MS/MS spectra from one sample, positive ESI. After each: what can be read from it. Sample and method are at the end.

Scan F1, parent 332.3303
240.2677[100] C16H34N+ loss of C7H8
241.2713[15]
242.2715[2]
332.3304[65] precursor
ID: [M]+ of C23H42N: Benzyl-dimethyl-tetradecylammonium, CCCCCCCCCCCCCC[N+](C)(C)Cc1ccccc1, or an isomer much like it. Class: Benzene and substituted derivatives. Retention 7.2 min.
Structure candidates for C23H42N [M]+, most likely first: Benzyl-dimethyl-tetradecylammonium, CCCCCCCCCCCCCC[N+](C)(C)Cc1ccccc1 0.94 | other 0.06

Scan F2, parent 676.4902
211.2047[5] C14H27O+
285.2428[2]
294.2816[5]
325.2702[3]
347.2703[3]
349.2798[2]
365.2851[2]
367.2863[3]
368.2784[3]
377.3103[4]
378.3050[4]
383.2887[4]
385.3062[4]
391.2883[2]
395.3234[4]
403.3144[4]
523.4754[2]
535.4721[100] C34H63O4+
536.4750[37]
537.4732[10]
559.4692[3]
560.4769[3]
673.5482[16]
674.5599[13]
674.6544[2]
ID: PE 31:1, C36H70NO8P, [M+H]+; phosphatidylethanolamine by its class-specific fragments. Retention 12.1 min.

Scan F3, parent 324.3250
199.9652[10]
242.2469[100] C15H32NO+ loss of C6H10
243.2493[18]
324.3252[9] precursor
ID: Ion C21H42NO+, likely [M+H]+ of C21H41NO; structure open. Retention 8.8 min.
Structure candidates for C21H41NO [M+H]+, most likely first: CCCCCCCCCCCCCCC(=O)NC1CCCCC1 (in silico) 0.10 | other 0.90

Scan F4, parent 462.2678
173.0814[37] C8H13O4+
174.0834[7]
175.0785[3]
194.1348[2]
199.0987[6]
211.1303[19]
217.1059[79] C10H17O5+
218.1099[11]
221.0798[4] C12H13O4+
255.1584[74] C14H23O4+
256.1591[7]
273.1706[7] C14H25O5+
274.1654[3]
281.1301[3]
317.1930[3]
328.1500[4]
345.1515[49]
346.1572[5]
347.1680[3]
401.2141[15]
402.2182[2]
427.2256[4]
445.2420[100] C22H37O9+ loss of NH3
446.2428[17]
447.2565[4]
ID: Ion C22H40NO9+, likely [M+NH4]+ of C22H36O9; structure open. Retention 5.8 min.

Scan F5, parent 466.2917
191.1805[2]
225.1036[4]
229.1068[2]
233.2223[4]
242.1270[7]
251.2343[2]
268.1078[4]
294.2803[6] C19H36NO+
304.1562[3]
324.2056[35]
325.2088[8]
325.2733[100] C20H37O3+
326.2747[18]
327.2814[3]
350.1823[19]
351.1908[2]
367.2090[4]
ID: LPE 17:1, C22H44NO7P, [M+H]+; lysophosphatidylethanolamine by its class-specific fragments. Retention 6.3 min.

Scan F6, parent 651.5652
237.2201[12] C16H29O+
265.2520[8] C18H33O+
321.2527[8] C19H33N2O2+
333.2885[29] C21H37N2O+
339.2626[9] C19H35N2O3+
340.2505[9]
349.2852[35] C21H37N2O2+
350.2848[13] C25H36N+
351.2991[100] C21H39N2O2+
352.2852[50] C21H38NO3+
353.2864[12]
357.2745[27] C19H37N2O4+
367.2929[11]
368.2961[6]
369.3093[71] C21H41N2O3+
370.3110[26]
371.3212[7]
375.2837[12] C19H39N2O5+
385.3027[36]
386.3055[8]
387.3209[20] C21H43N2O4+
388.3227[9]
395.3256[7] C23H43N2O3+
397.3409[32] C23H45N2O3+
419.3218[9]
648.5370[10]
649.5446[8]
651.5664[22] precursor
ID: Ion C39H75N2O5+, likely [M+H]+ of C39H74N2O5; structure open. Retention 10.9 min.
Structure candidates for C39H74N2O5 [M+H]+, most likely first: CCCCCCCCC=CCCCCCCCC(=O)OC(CCCCCCCCCCCCC)CC(=O)NC(CCCN)C(=O)O (in silico) 0.08 | CCCCCCCCC=CCCCCCCCC(=O)OC(CCCCCCCC)CCCCCCC(=O)NC(CCCN)C(=O)O 0.07 | other 0.85

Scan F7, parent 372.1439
191.1416[6]
260.0184[51] C13H10NOS2+
261.0203[5]
316.0810[100] C17H18NOS2+ loss of C4H8
317.0864[17]
318.0765[8]
372.1433[52] precursor
ID: Ion C21H26NOS2+, likely [M+H]+ of C21H25NOS2; structure open. Retention 8.3 min.
Structure candidates for C21H25NOS2 [M+H]+, most likely first: CC(C)(C)c1cc(Sc2nc3ccccc3s2)cc(C(C)(C)C)c1O (in silico) 0.19 | CC(C)(C)c1cc(Sc2nc3ccccc3s2)c(O)c(C(C)(C)C)c1 (in silico) 0.04 | other 0.77

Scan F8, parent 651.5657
237.2211[26] C16H29O+
238.2257[7]
305.2927[10]
321.2481[12]
322.2368[8] C19H32NO3+
325.2955[6]
331.2732[7] C21H35N2O+
333.2913[31] C21H37N2O+
334.3021[14]
339.2616[11]
351.3000[85] C21H39N2O2+
352.2851[70] C21H38NO3+
353.2930[15]
357.2710[20]
367.2937[13] C21H39N2O3+
369.3097[100] C21H41N2O3+
370.3091[17]
371.3141[8]
375.2920[12]
377.3089[13]
385.3031[8]
387.3198[29] C21H43N2O4+
395.3217[11]
397.3388[25]
413.3426[6]
648.5415[9]
649.5693[8]
651.5641[31] precursor
ID: Ion C39H75N2O5+, likely [M+H]+ of C39H74N2O5; structure open. Retention 11.4 min.
Structure candidates for C39H74N2O5 [M+H]+, most likely first: CCCCCCCCC=CCCCCCCCC(=O)OC(CCCCCCCCCCCCC)CC(=O)NC(CCCN)C(=O)O (in silico) 0.08 | CCCCCCCCC=CCCCCCCCC(=O)OC(CCCCCCCC)CCCCCCC(=O)NC(CCCN)C(=O)O 0.07 | other 0.85

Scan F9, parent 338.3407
199.9632[3]
256.2625[100] C16H34NO+ loss of C6H10
257.2664[17]
258.2660[2]
336.3271[3]
338.3389[13] precursor
ID: Ion C22H44NO+, likely [M+H]+ of C22H43NO; structure open. Retention 9.1 min.
Structure candidates for C22H43NO [M+H]+, most likely first: N-cyclohexylhexadecanamide, CCCCCCCCCCCCCCCC(=O)NC1CCCCC1 0.59 | other 0.41

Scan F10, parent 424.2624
205.1003[2]
223.1101[19]
224.1125[2]
225.1255[6]
251.1422[100] C18H19O+
252.1432[12]
301.1588[15] C22H21O+
302.1562[3]
329.1900[17] C24H25O+ loss of C6H9N
330.1918[7]
ID: Ion C30H34NO+, likely [M+NH4]+ of C30H30O; structure open. Retention 8.1 min.
Structure candidates for C30H30O [M+NH4]+, most likely first: 2,4,6-tris(1-phenylethyl)phenol, CC(c1ccccc1)c1cc(C(C)c2ccccc2)c(O)c(C(C)c2ccccc2)c1 0.29 | 2,3,6-tris(1-phenylethyl)phenol, CC(c1ccccc1)c1ccc(C(C)c2ccccc2)c(C(C)c2ccccc2)c1O 0.08 | 2,4,5-tris(1-phenylethyl)phenol, CC(c1ccccc1)c1cc(C(C)c2ccccc2)c(C(C)c2ccccc2)cc1O 0.07 | other 0.56

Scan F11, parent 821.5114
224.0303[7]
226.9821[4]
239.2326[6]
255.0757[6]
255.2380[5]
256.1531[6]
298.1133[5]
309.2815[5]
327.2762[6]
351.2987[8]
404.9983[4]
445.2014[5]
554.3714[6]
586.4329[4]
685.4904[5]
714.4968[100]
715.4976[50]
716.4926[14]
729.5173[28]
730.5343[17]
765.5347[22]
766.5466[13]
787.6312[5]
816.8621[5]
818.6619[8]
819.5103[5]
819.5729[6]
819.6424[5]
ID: No annotation. Retention 11.7 min.

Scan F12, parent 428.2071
167.9926[7] C7H6NS2+
191.1429[43] C13H19O+
192.1450[3]
205.1591[3]
208.0194[2]
260.0185[45] C13H10NOS2+
261.0203[7]
262.0135[3]
316.0808[100] C17H18NOS2+
317.0837[21]
318.0733[6]
372.1428[70]
373.1458[14]
374.1385[7]
428.2058[86] precursor
ID: Ion C25H34NOS2+, likely [M+H]+ of C25H33NOS2; structure open. Retention 9.4 min.

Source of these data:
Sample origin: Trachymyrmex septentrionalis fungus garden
Instrument: maXis
This injection: material: fungus garden; method: C18 reversed phase, ESI, maXis Q-TOF; extract: dichloromethane/methanol
Study: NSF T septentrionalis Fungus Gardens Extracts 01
